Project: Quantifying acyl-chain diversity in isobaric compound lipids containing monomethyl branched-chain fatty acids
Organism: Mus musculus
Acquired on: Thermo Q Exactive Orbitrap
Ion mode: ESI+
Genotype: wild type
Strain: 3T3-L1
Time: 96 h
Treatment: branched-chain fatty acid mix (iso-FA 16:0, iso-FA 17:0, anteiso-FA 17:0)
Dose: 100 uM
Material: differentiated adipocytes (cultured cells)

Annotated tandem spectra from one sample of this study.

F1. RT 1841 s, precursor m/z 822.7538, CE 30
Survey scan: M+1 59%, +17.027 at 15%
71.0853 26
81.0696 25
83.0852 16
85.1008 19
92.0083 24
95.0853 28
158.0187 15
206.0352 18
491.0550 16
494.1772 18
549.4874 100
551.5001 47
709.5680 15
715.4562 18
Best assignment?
[M+NH4]+ of TG 48:1, C51H96O6 (rule-based lipid annotation).
Fragment ions: 71.0853 C5H11+; 81.0696 C6H9+; 83.0852 C6H11+; 85.1008 C6H13+; 95.0853 C7H11+; 549.4874 C35H65O4+; 551.5001 C35H67O4+

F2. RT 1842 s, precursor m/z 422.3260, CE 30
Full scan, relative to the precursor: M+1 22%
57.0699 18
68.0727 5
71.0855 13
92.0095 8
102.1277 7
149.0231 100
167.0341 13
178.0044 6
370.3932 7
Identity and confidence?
C25H44NO4+; most likely C25H40O4 as [M+NH4]+. No structure assigned. Class: Benzene and substituted derivatives. Estimated probability 0.93.
Fragment ions: 57.0699 C4H9+; 71.0855 C5H11+; 149.0231 C8H5O3+; 167.0341 C8H7O4+

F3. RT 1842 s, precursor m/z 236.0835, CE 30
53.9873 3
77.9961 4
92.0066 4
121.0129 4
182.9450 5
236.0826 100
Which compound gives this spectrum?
No annotation.

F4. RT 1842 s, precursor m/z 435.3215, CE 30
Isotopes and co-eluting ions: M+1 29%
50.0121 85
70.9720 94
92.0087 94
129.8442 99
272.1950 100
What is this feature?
Not annotated.

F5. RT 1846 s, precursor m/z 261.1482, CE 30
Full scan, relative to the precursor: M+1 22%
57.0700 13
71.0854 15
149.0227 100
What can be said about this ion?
Ion formula C16H21O3+; adduct and structure open. Class: Benzene and substituted derivatives. Estimated probability 1.00.
Fragment ions: 57.0700 C4H9+; 71.0854 C5H11+ (C11H10O3 lost); 149.0227 C8H5O3+ (C8H16 lost)

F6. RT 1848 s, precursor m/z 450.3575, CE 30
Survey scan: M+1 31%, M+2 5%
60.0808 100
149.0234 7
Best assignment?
Ion formula C27H48NO4+; adduct and structure open. Estimated probability 0.97.
Fragment ions: 60.0808 C3H10N+; 149.0234 C8H5O3+

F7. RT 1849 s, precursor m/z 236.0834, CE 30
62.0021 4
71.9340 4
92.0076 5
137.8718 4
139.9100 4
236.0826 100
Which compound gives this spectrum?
No confident match or formula.

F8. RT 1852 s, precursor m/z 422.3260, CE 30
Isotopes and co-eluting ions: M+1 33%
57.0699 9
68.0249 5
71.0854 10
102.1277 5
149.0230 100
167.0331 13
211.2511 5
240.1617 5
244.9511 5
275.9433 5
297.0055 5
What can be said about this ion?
C25H44NO4+; most likely C25H40O4 as [M+NH4]+. No structure assigned. Class: Benzene and substituted derivatives. Estimated probability 0.92.
Fragment ions: 57.0699 C4H9+; 71.0854 C5H11+; 149.0230 C8H5O3+; 167.0331 C8H7O4+

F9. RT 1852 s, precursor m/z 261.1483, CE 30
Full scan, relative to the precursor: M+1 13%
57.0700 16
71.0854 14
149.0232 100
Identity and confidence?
Ion formula C16H21O3+; adduct and structure open. Class: Benzene and substituted derivatives. Estimated probability 1.00.
Fragment ions: 57.0700 C4H9+; 71.0854 C5H11+ (C11H10O3 lost); 149.0232 C8H5O3+ (C8H16 lost)

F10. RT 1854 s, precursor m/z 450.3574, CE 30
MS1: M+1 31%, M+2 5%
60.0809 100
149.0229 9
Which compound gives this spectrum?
Ion formula C27H48NO4+; adduct and structure open. Estimated probability 0.97.
Fragment ions: 60.0809 C3H10N+; 149.0229 C8H5O3+

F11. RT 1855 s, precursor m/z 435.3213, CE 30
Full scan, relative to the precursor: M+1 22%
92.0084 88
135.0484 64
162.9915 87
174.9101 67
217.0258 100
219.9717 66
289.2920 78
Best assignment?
No confident match or formula.

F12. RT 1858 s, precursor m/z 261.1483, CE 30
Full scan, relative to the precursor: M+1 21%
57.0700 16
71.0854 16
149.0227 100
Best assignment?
Ion formula C16H21O3+; adduct and structure open. Class: Benzene and substituted derivatives. Estimated probability 1.00.
Fragment ions: 57.0700 C4H9+; 71.0854 C5H11+ (C11H10O3 lost); 149.0227 C8H5O3+ (C8H16 lost)

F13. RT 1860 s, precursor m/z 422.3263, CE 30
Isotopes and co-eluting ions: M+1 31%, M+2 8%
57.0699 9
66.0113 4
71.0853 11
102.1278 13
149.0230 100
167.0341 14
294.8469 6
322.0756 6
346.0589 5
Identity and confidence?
C25H44NO4+; most likely C25H40O4 as [M+NH4]+. No structure assigned. Class: Benzene and substituted derivatives. Estimated probability 0.92.
Fragment ions: 57.0699 C4H9+; 71.0853 C5H11+; 149.0230 C8H5O3+; 167.0341 C8H7O4+

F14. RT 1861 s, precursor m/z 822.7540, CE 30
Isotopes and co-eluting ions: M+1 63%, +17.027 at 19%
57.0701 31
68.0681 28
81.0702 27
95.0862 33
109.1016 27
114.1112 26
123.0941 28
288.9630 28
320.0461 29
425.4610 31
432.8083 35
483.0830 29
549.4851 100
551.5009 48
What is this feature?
Lipid: TG 48:1 (C51H96O6, [M+NH4]+). Only the total of carbons and double bonds is known.
Fragment ions: 57.0701 C4H9+; 81.0702 C6H9+; 95.0862 C7H11+; 109.1016 C8H13+; 549.4851 C35H65O4+; 551.5009 C35H67O4+

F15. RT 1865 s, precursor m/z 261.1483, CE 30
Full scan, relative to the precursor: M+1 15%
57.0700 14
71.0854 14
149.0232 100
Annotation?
Ion formula C16H21O3+; adduct and structure open. Class: Benzene and substituted derivatives. Estimated probability 1.00.
Fragment ions: 57.0700 C4H9+; 71.0854 C5H11+ (C11H10O3 lost); 149.0232 C8H5O3+ (C8H16 lost)

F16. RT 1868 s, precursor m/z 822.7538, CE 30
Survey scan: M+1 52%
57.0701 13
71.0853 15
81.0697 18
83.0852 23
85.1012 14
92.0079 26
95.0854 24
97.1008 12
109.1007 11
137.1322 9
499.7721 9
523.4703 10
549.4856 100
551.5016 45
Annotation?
Lipid: TG 48:1 (C51H96O6, [M+NH4]+).
Fragment ions: 57.0701 C4H9+; 71.0853 C5H11+; 81.0697 C6H9+; 83.0852 C6H11+; 85.1012 C6H13+; 95.0854 C7H11+; 97.1008 C7H13+; 109.1007 C8H13+; 137.1322 C10H17+; 523.4703 C33H63O4+; 549.4856 C35H65O4+; 551.5016 C35H67O4+

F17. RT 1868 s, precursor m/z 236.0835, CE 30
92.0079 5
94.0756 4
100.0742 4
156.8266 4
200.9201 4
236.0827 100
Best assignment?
Not annotated.

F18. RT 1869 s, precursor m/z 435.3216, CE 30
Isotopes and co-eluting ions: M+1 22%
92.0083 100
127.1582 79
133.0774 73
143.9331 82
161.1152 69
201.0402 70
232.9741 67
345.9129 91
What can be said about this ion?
Unassigned.

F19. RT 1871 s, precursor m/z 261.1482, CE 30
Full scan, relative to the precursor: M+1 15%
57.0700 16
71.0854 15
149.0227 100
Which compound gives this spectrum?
Ion formula C16H21O3+; adduct and structure open. Class: Benzene and substituted derivatives. Estimated probability 1.00.
Fragment ions: 57.0700 C4H9+; 71.0854 C5H11+ (C11H10O3 lost); 149.0227 C8H5O3+ (C8H16 lost)

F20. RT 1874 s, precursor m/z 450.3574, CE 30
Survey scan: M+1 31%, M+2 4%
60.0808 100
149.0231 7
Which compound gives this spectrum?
Ion formula C27H48NO4+; adduct and structure open. Estimated probability 0.97.
Fragment ions: 60.0808 C3H10N+; 149.0231 C8H5O3+

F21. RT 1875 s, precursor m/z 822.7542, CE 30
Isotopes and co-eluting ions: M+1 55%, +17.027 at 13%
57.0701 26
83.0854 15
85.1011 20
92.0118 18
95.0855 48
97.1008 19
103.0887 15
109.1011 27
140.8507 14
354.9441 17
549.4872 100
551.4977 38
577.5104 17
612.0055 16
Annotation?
C51H100NO6+; most likely C51H96O6 as [M+NH4]+. No structure assigned. Class: Glycerolipids. Estimated probability 0.94.
Fragment ions: 57.0701 C4H9+; 83.0854 C6H11+; 85.1011 C6H13+; 95.0855 C7H11+; 97.1008 C7H13+; 109.1011 C8H13+; 549.4872 C35H65O4+

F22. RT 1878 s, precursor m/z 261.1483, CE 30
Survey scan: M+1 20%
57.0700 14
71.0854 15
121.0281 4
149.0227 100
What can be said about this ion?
Ion formula C16H21O3+; adduct and structure open. Class: Benzene and substituted derivatives. Estimated probability 1.00.
Fragment ions: 57.0700 C4H9+; 71.0854 C5H11+ (C11H10O3 lost); 121.0281 C7H5O2+ (C9H16O lost); 149.0227 C8H5O3+ (C8H16 lost)

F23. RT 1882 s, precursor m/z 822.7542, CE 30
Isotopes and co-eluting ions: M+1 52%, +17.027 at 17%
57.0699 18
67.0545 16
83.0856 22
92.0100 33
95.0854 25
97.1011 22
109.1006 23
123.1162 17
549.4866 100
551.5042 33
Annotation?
Lipid: TG 48:1 (C51H96O6, [M+NH4]+).
Fragment ions: 57.0699 C4H9+; 67.0545 C5H7+; 83.0856 C6H11+; 95.0854 C7H11+; 97.1011 C7H13+; 109.1006 C8H13+; 123.1162 C9H15+; 549.4866 C35H65O4+

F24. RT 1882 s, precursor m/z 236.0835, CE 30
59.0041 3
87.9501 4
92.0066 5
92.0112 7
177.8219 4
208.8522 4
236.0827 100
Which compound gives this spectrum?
No annotation.

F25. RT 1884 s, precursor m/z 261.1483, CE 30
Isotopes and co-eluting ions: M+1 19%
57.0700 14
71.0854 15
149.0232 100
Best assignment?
Ion formula C16H21O3+; adduct and structure open. Class: Benzene and substituted derivatives. Estimated probability 1.00.
Fragment ions: 57.0700 C4H9+; 71.0854 C5H11+ (C11H10O3 lost); 149.0232 C8H5O3+ (C8H16 lost)

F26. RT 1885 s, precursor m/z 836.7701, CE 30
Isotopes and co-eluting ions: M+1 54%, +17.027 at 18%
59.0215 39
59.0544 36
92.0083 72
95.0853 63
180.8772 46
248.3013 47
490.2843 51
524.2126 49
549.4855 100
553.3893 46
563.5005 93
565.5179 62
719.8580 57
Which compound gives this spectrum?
Level 3: TG 49:1 | C52H98O6 | [M+NH4]+. Only the total of carbons and double bonds is known.
Fragment ions: 95.0853 C7H11+; 549.4855 C35H65O4+; 563.5005 C36H67O4+; 565.5179 C36H69O4+

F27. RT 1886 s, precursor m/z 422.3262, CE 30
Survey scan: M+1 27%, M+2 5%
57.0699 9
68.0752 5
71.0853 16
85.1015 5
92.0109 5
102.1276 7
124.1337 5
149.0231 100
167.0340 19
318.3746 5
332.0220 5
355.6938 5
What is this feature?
C25H44NO4+; most likely C25H40O4 as [M+NH4]+. No structure assigned. Class: Benzene and substituted derivatives. Estimated probability 0.92.
Fragment ions: 57.0699 C4H9+; 71.0853 C5H11+; 85.1015 C6H13+; 149.0231 C8H5O3+; 167.0340 C8H7O4+

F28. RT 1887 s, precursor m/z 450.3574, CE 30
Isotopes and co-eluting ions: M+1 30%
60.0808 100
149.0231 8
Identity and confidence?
Ion formula probably C27H48NO4+. Estimated probability 0.56.
Fragment ions: 60.0808 C3H10N+; 149.0231 C8H5O3+

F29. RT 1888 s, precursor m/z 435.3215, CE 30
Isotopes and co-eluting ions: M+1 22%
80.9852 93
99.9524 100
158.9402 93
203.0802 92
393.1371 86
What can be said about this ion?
No confident match or formula.

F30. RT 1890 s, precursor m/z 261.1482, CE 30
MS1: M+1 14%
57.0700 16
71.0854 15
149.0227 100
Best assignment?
Ion formula C16H21O3+; adduct and structure open. Class: Benzene and substituted derivatives. Estimated probability 1.00.
Fragment ions: 57.0700 C4H9+; 71.0854 C5H11+ (C11H10O3 lost); 149.0227 C8H5O3+ (C8H16 lost)
